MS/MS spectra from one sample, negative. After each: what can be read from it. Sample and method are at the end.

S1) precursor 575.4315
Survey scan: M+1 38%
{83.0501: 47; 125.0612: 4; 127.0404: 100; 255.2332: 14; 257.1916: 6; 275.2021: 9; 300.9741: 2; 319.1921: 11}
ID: Ion C35H59O6-; neutral C35H60O6, RDBE 6; structure open. Elutes at 482 s. Collision energy 28.
Peak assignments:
  83.0501 C5H7O-
  127.0404 C6H7O3-
  255.2332 C16H31O2-
  257.1916 C18H25O-
  275.2021 C18H27O2-
  319.1921 C19H27O4-

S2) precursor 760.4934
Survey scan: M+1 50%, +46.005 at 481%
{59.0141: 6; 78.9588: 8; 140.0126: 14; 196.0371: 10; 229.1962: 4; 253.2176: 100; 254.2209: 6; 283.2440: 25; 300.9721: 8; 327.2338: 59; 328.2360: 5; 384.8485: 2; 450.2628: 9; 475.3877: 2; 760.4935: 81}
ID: Level 3: PE 16:1_22:6 | C43H72NO8P | [M-H]-. Elutes at 488 s. Collision energy 28.
Peak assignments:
  59.0141 C2H3O2-
  78.9588 O3P-
  140.0126 C2H7NO4P-
  229.1962 C17H25-
  253.2176 C16H29O2-
  283.2440 C21H31-
  327.2338 C22H31O2-
  450.2628 C21H41NO7P-
  760.4935 C43H71NO8P- (precursor)

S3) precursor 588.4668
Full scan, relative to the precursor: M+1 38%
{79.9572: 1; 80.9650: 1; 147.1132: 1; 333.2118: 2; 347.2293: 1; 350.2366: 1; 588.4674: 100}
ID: Ion C33H66NO5S-, likely [M-H]- of C33H67NO5S; structure open. Likely class: Fatty Acyls. Confidence 0.96. Elutes at 485 s. Collision energy 28.
Ranked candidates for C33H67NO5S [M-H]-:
  2-(hexadecanoylamino)-3-hydroxyheptadecane-1-sulfonic acid, CCCCCCCCCCCCCCCC(=O)NC(CS(=O)(=O)O)C(O)CCCCCCCCCCCCCC, p=0.26
  CC(C)CCCCCCCCCCCCC(=O)NC(CS(=O)(=O)O)C(O)CCCCCCCCCCCC(C)C (in silico), p=0.03
  something else, p=0.71
Peak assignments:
  80.9650 HO3S-
  333.2118 C17H33O4S-
  350.2366 C17H36NO4S-
  588.4674 C33H66NO5S- (precursor)

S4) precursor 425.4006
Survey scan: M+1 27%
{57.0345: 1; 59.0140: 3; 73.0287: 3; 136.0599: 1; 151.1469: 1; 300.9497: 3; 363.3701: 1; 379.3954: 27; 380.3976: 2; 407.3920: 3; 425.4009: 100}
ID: Ion formula C27H53O3-; adduct and structure open. Likely class: Fatty Acyls. Confidence 1.00. Elutes at 491 s. Collision energy 28.
Peak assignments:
  57.0345 C3H5O-
  59.0140 C2H3O2-
  73.0287 C3H5O2-
  379.3954 C26H51O- (CH2O2 lost)
  425.4009 C27H53O3- (precursor)

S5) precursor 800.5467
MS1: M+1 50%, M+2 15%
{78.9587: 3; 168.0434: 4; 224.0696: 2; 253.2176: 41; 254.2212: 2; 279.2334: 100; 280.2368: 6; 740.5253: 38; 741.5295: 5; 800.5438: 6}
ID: Lipid: PC 16:1_18:2 (C42H78NO8P, [M+HCOO]-). Elutes at 489 s. Collision energy 28.
Peak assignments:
  253.2176 C16H29O2-
  279.2334 C18H31O2-
  740.5253 C41H75NO8P- (C2H4O2 lost)
  800.5438 C43H79NO10P- (precursor)

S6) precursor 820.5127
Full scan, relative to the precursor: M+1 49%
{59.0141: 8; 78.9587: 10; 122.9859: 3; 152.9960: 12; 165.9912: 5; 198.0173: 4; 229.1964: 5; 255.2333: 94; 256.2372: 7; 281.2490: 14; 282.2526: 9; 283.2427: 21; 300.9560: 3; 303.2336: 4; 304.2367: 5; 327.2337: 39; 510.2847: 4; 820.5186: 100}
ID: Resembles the [M-H]- spectrum of PE 38:6 (m/z 762.5079); the precursor differs by +C2H2O2. 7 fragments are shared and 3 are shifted. Likely C45H76NO10P, observed as [M-H]-. The formula is firmer than the structure. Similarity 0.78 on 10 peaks. Elutes at 488 s. Collision energy 28.
Peak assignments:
  78.9587 O3P-
  198.0173 C4H9NO6P-
  229.1964 C17H25-
  255.2333 C16H31O2-
  283.2427 C21H31-
  327.2337 C22H31O2-
  510.2847 C23H45NO9P-
  820.5186 C45H75NO10P- (precursor)

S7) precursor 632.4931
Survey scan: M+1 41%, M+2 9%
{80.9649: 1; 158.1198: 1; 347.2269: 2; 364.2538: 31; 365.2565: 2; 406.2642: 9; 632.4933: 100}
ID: Best ion formula, uncertain: C35H70NO6S-. Likely class: Fatty Acyls. Confidence 0.83. Elutes at 489 s. Collision energy 28.
Peak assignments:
  347.2269 C18H35O4S-
  364.2538 C18H38NO4S-
  406.2642 C20H40NO5S-
  632.4933 C35H70NO6S- (precursor)

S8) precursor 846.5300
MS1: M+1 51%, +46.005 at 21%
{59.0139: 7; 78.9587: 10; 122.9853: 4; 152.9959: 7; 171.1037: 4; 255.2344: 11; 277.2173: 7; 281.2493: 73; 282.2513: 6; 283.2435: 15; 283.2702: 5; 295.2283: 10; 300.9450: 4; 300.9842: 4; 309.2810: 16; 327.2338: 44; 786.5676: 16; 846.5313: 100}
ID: Ion formula C45H78NNaO10P-; adduct and structure open. This ion alone may not settle the call. Confidence 0.98. Elutes at 491 s. Collision energy 28.
Peak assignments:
  59.0139 C2H3O2-
  78.9587 O3P-
  122.9853 C2H4O4P-
  171.1037 C9H15O3-
  255.2344 C16H31O2-
  277.2173 C18H29O2-
  281.2493 C18H33O2-
  283.2435 C21H31-
  295.2283 C18H31O3-
  309.2810 C20H37O2-
  327.2338 C22H31O2-
  846.5313 C45H78NNaO10P- (precursor)

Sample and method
Source: Mus musculus
Mass spectrometer: Thermo Q Exactive HF hybrid Orbitrap
Study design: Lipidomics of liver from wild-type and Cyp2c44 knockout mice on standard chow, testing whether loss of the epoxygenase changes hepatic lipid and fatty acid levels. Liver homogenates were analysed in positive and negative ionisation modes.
Medium: standard chow diet
Material: liver
Project: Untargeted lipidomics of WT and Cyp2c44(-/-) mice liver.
